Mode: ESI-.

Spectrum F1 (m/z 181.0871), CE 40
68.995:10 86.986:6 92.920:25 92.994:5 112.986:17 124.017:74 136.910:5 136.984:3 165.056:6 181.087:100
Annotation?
C10H13O3-; most likely C10H14O3 as [M-H]-. No structure assigned. Likely class: Benzene and substituted derivatives. Eluted at 633 s.

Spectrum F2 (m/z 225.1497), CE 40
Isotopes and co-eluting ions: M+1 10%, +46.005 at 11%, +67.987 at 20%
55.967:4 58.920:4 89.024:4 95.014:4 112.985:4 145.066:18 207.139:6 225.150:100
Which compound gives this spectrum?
The ion is C13H21O3-. Eluted at 639 s.

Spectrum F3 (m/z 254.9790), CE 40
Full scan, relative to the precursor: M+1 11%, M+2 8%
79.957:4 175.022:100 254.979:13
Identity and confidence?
C10H7O4S2-; most likely C10H8O4S2 as [M-H]-. No structure assigned. Eluted at 633 s.

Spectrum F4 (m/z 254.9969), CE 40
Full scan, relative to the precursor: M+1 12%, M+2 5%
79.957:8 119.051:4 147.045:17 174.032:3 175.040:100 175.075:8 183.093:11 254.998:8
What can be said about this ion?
C10H7O6S-; most likely C10H8O6S as [M-H]-. No structure assigned. Eluted at 642 s.
Candidates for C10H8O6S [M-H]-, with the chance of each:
  4-Methylumbelliferone sulfate, Cc1cc(=O)oc2cc(OS(=O)(=O)O)ccc12: 34%
  (3-methyl-2-oxochromen-7-yl) hydrogen sulfate, Cc1cc2ccc(OS(=O)(=O)O)cc2oc1=O (in silico): 3%
  other: 63%

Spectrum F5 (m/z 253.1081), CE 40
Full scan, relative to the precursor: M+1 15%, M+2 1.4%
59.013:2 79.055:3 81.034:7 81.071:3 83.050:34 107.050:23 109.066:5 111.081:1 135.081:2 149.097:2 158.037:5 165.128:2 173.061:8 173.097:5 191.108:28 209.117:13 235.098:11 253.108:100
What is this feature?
C13H17O5-; most likely C13H18O5 as [M-H]-. No structure assigned. Eluted at 630 s.

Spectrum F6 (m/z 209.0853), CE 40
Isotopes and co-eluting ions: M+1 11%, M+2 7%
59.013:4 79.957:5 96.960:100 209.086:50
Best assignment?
Assigned ions: 96.960 HO4S-, 59.013 C2H3O2-. C8H17O4S-; most likely C8H18O4S as [M-H]-. No structure assigned. Likely class: Organic sulfuric acids and derivatives. Eluted at 645 s.
Candidates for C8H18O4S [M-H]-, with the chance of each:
  2-Ethylhexyl sulfate, CCCCC(CC)COS(=O)(=O)O: 30%
  2-methylheptyl hydrogen sulfate, CCCCCC(C)COS(=O)(=O)O: 12%
  Octyl sulfate, CCCCCCCCOS(=O)(=O)O: 8%
  2-propylpentyl hydrogen sulfate, CCCC(CCC)COS(=O)(=O)O: 6%
  4-ethylhexyl hydrogen sulfate, CCC(CC)CCCOS(=O)(=O)O: 4%
  other: 40%

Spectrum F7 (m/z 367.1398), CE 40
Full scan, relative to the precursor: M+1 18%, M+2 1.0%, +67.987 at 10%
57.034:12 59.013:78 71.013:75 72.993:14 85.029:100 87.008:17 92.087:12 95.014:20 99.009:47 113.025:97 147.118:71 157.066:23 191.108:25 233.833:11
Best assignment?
Peaks explained: 113.025 C5H5O3-, 85.029 C4H5O2-. C18H23O8-; most likely C18H24O8 as [M-H]-. No structure assigned. Eluted at 634 s.

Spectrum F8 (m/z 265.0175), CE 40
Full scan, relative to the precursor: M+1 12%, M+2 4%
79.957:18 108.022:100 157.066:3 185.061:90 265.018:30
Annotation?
C12H9O5S-; most likely C12H10O5S as [M-H]-. No structure assigned. Eluted at 649 s.

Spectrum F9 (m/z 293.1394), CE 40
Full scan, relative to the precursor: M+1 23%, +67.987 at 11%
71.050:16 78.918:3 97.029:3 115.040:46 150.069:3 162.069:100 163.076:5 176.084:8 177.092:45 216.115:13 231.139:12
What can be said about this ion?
Main product ions: 231.139 C15H19O2-, 177.092 C11H13O2-, 115.040 C5H7O3-, 71.050 C4H7O-. The ion is C16H21O5-. Eluted at 643 s.

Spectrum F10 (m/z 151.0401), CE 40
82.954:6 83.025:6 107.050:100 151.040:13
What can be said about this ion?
C8H7O3-; most likely C8H8O3 as [M-H]-. No structure assigned. Eluted at 630 s.
Candidates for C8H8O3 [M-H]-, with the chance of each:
  4-hydroxyphenylacetic acid, O=C(O)Cc1ccc(O)cc1: 19%
  Mandelic acid, O=C(O)C(O)c1ccccc1: 3%
  other: 78%

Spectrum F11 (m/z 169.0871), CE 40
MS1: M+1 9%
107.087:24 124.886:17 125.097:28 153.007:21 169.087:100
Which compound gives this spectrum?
The ion is C9H13O3-. Eluted at 651 s.

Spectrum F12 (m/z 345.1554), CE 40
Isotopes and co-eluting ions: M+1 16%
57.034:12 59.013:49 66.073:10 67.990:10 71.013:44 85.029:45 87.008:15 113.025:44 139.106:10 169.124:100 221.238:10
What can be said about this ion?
C16H25O8-; most likely C16H26O8 as [M-H]-. No structure assigned. Eluted at 642 s.

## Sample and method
Sample origin: Canis lupus familiaris
Mass spectrometer: Thermo Q Exactive Orbitrap
Preparation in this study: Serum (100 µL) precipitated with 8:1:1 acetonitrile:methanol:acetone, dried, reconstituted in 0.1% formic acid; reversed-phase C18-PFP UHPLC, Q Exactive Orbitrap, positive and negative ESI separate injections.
Material: serum
Sample: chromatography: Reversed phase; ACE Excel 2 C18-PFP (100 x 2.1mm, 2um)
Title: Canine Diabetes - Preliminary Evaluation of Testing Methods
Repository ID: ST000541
